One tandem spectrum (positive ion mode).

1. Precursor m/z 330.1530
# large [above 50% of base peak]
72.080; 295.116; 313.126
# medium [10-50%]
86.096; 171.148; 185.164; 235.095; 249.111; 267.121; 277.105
Composition C15H24NO7+; not identified further. Elutes at 3.9 min.
Assigned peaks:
- 313.126 C15H21O7+ loss of NH3
- 295.116 C15H19O6+ loss of H2O + NH3
- 277.105 C15H17O5+ loss of 2 H2O + NH3
- 267.121 C14H19O5+ loss of CH5NO2
- 249.111 C14H17O4+ loss of CH7NO3
- 235.095 C13H15O4+ loss of C2H9NO3

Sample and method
Source given for the study: environmental samples
Material: algae extract 45% in marine DOM
Extract: PPL solid-phase extraction
Method: laboratory 30
Dataset: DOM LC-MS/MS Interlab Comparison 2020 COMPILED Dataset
